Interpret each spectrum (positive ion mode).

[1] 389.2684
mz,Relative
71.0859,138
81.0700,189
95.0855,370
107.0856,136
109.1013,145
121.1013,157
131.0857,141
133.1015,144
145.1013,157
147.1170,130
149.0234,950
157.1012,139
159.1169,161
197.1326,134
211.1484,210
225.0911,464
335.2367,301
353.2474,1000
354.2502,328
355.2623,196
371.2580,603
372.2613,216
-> Composition C24H37O4+; not identified further. Observed at 217 s.
Annotated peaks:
- m/z 71.0859 C5H11+
- m/z 81.0700 C6H9+
- m/z 95.0855 C7H11+
- m/z 107.0856 C8H11+
- m/z 109.1013 C8H13+
- m/z 121.1013 C9H13+
- m/z 131.0857 C10H11+
- m/z 133.1015 C10H13+
- m/z 145.1013 C11H13+
- m/z 147.1170 C11H15+
- m/z 149.0234 C8H5O3+
- m/z 157.1012 C12H13+
- m/z 159.1169 C12H15+
- m/z 197.1326 C15H17+ (C9H20O4 lost)
- m/z 211.1484 C16H19+ (C8H18O4 lost)
- m/z 335.2367 C24H31O+ (3 H2O lost)
- m/z 353.2474 C24H33O2+ (2 H2O lost)
- m/z 371.2580 C24H35O3+ (H2O lost)

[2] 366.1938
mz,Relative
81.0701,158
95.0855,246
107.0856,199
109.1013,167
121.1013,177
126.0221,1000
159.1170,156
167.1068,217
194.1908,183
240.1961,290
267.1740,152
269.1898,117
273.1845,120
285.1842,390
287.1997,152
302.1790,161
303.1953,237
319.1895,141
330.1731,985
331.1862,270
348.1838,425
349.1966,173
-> Likely formula C16H31NO6S ([M+H]+, ion C16H32NO6S+). Observed at 217 s.
Annotated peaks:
- m/z 81.0701 C6H9+
- m/z 95.0855 C7H11+
- m/z 107.0856 C8H11+
- m/z 109.1013 C8H13+
- m/z 121.1013 C9H13+
- m/z 126.0221 C2H8NO3S+
- m/z 159.1170 C12H15+
- m/z 167.1068 C10H15O2+ (C6H17NO4S lost)
- m/z 194.1908 C13H24N+ (C3H8O6S lost)
- m/z 240.1961 C14H26NO2+ (C2H6O4S lost)
- m/z 302.1790 C15H28NO3S+ (CH2O2 + H2O lost)
- m/z 330.1731 C16H28NO4S+ (2 H2O lost)
- m/z 348.1838 C16H30NO5S+ (H2O lost)
Ranked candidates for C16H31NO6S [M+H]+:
- O=C(O)CCCCCCCCCCCCC(=O)NCCS(=O)(=O)O (in silico), p=0.18
- not listed, p=0.82

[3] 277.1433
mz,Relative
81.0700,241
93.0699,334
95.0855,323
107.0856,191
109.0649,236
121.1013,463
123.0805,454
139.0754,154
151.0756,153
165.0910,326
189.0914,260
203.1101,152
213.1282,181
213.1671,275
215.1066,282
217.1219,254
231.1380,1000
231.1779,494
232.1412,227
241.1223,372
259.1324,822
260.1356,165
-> Composition C16H21O4+; not identified further. Observed at 220 s.
Annotated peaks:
- m/z 81.0700 C6H9+ (C10H12O4 lost)
- m/z 93.0699 C7H9+ (C9H12O4 lost)
- m/z 95.0855 C7H11+ (C9H10O4 lost)
- m/z 107.0856 C8H11+ (C8H10O4 lost)
- m/z 109.0649 C7H9O+ (C9H12O3 lost)
- m/z 121.1013 C9H13+ (C7H8O4 lost)
- m/z 123.0805 C8H11O+ (C8H10O3 lost)
- m/z 139.0754 C8H11O2+ (C8H10O2 lost)
- m/z 151.0756 C9H11O2+ (C7H10O2 lost)
- m/z 165.0910 C10H13O2+ (C6H8O2 lost)
- m/z 189.0914 C12H13O2+ (C4H8O2 lost)
- m/z 213.1282 C15H17O+ (CH2O2 + H2O lost)
- m/z 215.1066 C14H15O2+ (C2H6O2 lost)
- m/z 217.1219 C14H17O2+ (C2H4O2 lost)
- m/z 231.1380 C15H19O2+ (CH2O2 lost)
- m/z 241.1223 C16H17O2+ (2 H2O lost)
- m/z 259.1324 C16H19O3+ (H2O lost)
Ranked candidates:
- CC1=C(C)C(=O)C(CCC2(C)CCC(=O)O2)=C(C)C1=O as [M+H]+, p=0.17
- Tocopheronic acid, CC1=C(C)C(=O)C(CCC(C)(O)CCC(=O)O)=C(C)C1=O as [M+H-H2O]+, p=0.11
- CC(=CCC1=C(C)C(=O)C(C)=C(C)C1=O)CCC(=O)O as [M+H]+, p=0.09
- not listed, p=0.63

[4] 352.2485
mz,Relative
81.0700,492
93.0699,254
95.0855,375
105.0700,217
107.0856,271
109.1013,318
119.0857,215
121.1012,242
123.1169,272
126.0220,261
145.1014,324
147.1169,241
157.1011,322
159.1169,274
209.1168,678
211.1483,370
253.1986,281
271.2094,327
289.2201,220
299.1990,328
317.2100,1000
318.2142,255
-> Composition C20H34NO4+; not identified further. This ion alone may not settle the call. Observed at 220 s.
Annotated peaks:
- m/z 81.0700 C6H9+
- m/z 93.0699 C7H9+
- m/z 95.0855 C7H11+
- m/z 105.0700 C8H9+
- m/z 107.0856 C8H11+
- m/z 109.1013 C8H13+
- m/z 119.0857 C9H11+
- m/z 121.1012 C9H13+
- m/z 123.1169 C9H15+
- m/z 145.1014 C11H13+
- m/z 147.1169 C11H15+
- m/z 157.1011 C12H13+ (C8H21NO4 lost)
- m/z 159.1169 C12H15+ (C8H19NO4 lost)
- m/z 209.1168 C12H17O3+ (C8H17NO lost)
- m/z 299.1990 C20H27O2+ (2 H2O + NH3 lost)
- m/z 317.2100 C20H29O3+ (H2O + NH3 lost)

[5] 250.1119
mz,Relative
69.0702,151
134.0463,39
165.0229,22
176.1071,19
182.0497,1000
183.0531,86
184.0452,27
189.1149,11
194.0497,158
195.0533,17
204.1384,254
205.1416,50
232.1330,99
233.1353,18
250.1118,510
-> Composition C11H16N5S+; not identified further. Observed at 221 s.
Annotated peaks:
- m/z 69.0702 C5H9+ (C6H7N5S lost)
- m/z 182.0497 C6H8N5S+ (C5H8 lost)
- m/z 194.0497 C7H8N5S+ (C4H8 lost)
- m/z 204.1384 C11H16N4+•
- m/z 250.1118 precursor

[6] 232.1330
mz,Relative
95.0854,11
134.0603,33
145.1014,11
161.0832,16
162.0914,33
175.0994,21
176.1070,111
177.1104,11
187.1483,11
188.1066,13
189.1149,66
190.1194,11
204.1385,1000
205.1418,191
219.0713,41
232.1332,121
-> Composition C14H18NO2+; not identified further. Observed at 221 s.
Annotated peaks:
- m/z 176.1070 C11H14NO+ (C3H4O lost)
- m/z 204.1385 C13H18NO+ (CO lost)
- m/z 232.1332 precursor

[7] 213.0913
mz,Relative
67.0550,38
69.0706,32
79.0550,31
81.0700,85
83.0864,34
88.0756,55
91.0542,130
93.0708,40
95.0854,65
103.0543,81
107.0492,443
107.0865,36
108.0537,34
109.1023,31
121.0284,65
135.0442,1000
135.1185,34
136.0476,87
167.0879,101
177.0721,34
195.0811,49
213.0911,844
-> Composition C14H13O2+; not identified further. Observed at 223 s.
Annotated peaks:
- m/z 81.0700 C6H9+ (C8H4O2 lost)
- m/z 91.0542 C7H7+ (C7H6O2 lost)
- m/z 103.0543 C8H7+ (C6H6O2 lost)
- m/z 107.0492 C7H7O+ (C7H6O lost)
- m/z 121.0284 C7H5O2+ (C7H8 lost)
- m/z 135.0442 C8H7O2+ (C6H6 lost)
- m/z 195.0811 C14H11O+ (H2O lost)
- m/z 213.0911 precursor

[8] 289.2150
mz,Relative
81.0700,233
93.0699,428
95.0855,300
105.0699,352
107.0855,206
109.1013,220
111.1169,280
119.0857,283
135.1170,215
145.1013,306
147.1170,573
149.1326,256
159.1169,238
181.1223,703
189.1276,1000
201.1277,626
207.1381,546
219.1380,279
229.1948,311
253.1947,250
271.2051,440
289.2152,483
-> Composition C19H29O2+; not identified further. Observed at 226 s.
Annotated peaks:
- m/z 81.0700 C6H9+
- m/z 93.0699 C7H9+ (C12H20O2 lost)
- m/z 95.0855 C7H11+ (C12H18O2 lost)
- m/z 105.0699 C8H9+ (C11H20O2 lost)
- m/z 107.0855 C8H11+ (C11H18O2 lost)
- m/z 109.1013 C8H13+ (C11H16O2 lost)
- m/z 111.1169 C8H15+ (C11H14O2 lost)
- m/z 119.0857 C9H11+ (C10H18O2 lost)
- m/z 135.1170 C10H15+ (C9H14O2 lost)
- m/z 145.1013 C11H13+ (C8H16O2 lost)
- m/z 147.1170 C11H15+ (C8H14O2 lost)
- m/z 149.1326 C11H17+ (C8H12O2 lost)
- m/z 159.1169 C12H15+ (C7H14O2 lost)
- m/z 181.1223 C11H17O2+ (C8H12 lost)
- m/z 189.1276 C13H17O+ (C6H12O lost)
- m/z 201.1277 C14H17O+ (C5H12O lost)
- m/z 207.1381 C13H19O2+ (C6H10 lost)
- m/z 219.1380 C14H19O2+ (C5H10 lost)
- m/z 229.1948 C17H25+ (C2H4O2 lost)
- m/z 253.1947 C19H25+ (2 H2O lost)
- m/z 271.2051 C19H27O+ (H2O lost)
- m/z 289.2152 precursor

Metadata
Sample origin: Mus musculus
Instrument: Q-Exactive
Preparation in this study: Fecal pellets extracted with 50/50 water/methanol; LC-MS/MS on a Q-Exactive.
Run details: dose: 4 weeks; setting: In chamber; material: feces; cage: 10; extract: 50/50 water/methanol; treatment: intermittent hypoxia (IHH); medium: high-fat diet; time: collection 2; genotype: LDLR knockout; latitude and longitude as deposited: 32.84 N, 117.26 W
Study: Mouse Fecal Metabolites
